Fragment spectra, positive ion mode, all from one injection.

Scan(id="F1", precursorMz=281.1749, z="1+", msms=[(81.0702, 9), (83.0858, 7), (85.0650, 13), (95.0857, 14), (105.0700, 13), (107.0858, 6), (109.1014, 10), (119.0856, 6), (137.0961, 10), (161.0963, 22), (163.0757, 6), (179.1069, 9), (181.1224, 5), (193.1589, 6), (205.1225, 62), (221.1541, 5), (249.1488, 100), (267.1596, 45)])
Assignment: Ion C16H25O4+, likely [M+H]+ of C16H24O4; structure open. Confidence 0.94. tR 611 s.

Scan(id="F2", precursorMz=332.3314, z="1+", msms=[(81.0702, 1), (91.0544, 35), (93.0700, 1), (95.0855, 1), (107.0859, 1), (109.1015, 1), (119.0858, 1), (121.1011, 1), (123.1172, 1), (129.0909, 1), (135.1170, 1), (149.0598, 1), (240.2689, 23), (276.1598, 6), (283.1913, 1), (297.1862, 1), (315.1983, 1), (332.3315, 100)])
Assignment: Benzyl-dimethyl-tetradecylammonium, CCCCCCCCCCCCCC[N+](C)(C)Cc1ccccc1 or a close isomer (C23H42N, [M]+). Class: Benzene and substituted derivatives. Confidence 0.95. tR 611 s.
Chance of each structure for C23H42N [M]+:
- 0.95 Benzyl-dimethyl-tetradecylammonium, CCCCCCCCCCCCCC[N+](C)(C)Cc1ccccc1
- 0.05 none of these

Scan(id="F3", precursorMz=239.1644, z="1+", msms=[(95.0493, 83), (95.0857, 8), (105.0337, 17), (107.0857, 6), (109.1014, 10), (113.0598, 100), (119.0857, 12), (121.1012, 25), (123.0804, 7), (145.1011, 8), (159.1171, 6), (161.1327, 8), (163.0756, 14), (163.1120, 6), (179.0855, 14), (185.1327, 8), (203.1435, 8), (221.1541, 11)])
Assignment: Fragment formulas: 113.0598 C6H9O2+, 95.0493 C6H7O+. Composition C14H23O3+; not identified further. Confidence 1.00. tR 615 s.

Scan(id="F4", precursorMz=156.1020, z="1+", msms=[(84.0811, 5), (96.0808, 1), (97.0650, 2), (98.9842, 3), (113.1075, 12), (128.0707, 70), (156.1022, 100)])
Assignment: Assigned ions: 128.0707 C6H10NO2+, 84.0811 C5H10N+. Composition C8H14NO2+; not identified further. Confidence 1.00. tR 616 s.

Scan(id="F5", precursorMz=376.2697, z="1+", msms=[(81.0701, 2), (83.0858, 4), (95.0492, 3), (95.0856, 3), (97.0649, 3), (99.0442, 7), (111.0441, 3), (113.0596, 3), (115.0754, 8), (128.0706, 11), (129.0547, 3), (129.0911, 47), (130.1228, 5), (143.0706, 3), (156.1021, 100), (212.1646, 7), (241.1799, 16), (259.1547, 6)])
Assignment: Peaks explained: 241.1799 C14H25O3+, 156.1021 C8H14NO2+, 129.0911 C7H13O2+. Composition C19H38NO6+; not identified further. Confidence 0.95. tR 617 s.

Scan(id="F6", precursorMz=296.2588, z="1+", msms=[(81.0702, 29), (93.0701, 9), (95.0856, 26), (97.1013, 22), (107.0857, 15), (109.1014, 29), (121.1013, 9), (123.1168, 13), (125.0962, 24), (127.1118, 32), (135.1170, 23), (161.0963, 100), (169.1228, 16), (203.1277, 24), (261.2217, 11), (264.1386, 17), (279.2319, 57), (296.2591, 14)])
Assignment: Composition C18H34NO2+; not identified further. Confidence 1.00. tR 618 s.

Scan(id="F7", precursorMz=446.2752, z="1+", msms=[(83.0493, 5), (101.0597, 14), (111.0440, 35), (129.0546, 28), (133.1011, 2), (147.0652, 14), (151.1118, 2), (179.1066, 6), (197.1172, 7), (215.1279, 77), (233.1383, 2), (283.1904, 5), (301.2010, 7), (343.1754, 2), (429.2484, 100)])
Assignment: Main product ions: 429.2484 C22H37O8+, 215.1279 C11H19O4+, 129.0546 C6H9O3+, 111.0440 C6H7O2+. Composition C22H40NO8+; not identified further. Confidence 1.00. tR 620 s.

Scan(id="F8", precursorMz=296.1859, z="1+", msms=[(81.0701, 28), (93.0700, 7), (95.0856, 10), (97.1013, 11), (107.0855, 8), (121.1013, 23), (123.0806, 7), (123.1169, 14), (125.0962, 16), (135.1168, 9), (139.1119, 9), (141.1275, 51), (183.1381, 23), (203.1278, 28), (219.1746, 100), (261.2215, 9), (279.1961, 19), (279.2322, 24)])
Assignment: Assigned ions: 219.1746 C15H23O+, 203.1278 C10H19O4+, 141.1275 C9H17O+. Composition C16H26NO4+; not identified further. Confidence 0.98. tR 620 s.
Chance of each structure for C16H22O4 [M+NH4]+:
- 0.27 10-oxo-10-phenoxydecanoic acid, O=C(O)CCCCCCCCC(=O)Oc1ccccc1
- 0.06 bis(prop-1-ynyl) decanedioate, CC#COC(=O)CCCCCCCCC(=O)OC#CC
- 0.67 none of these

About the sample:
Source given for the study: environmental samples
MS platform: Q Exactive
Run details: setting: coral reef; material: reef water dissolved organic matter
Project: Moorea2021 Diel PearlJam Recharge
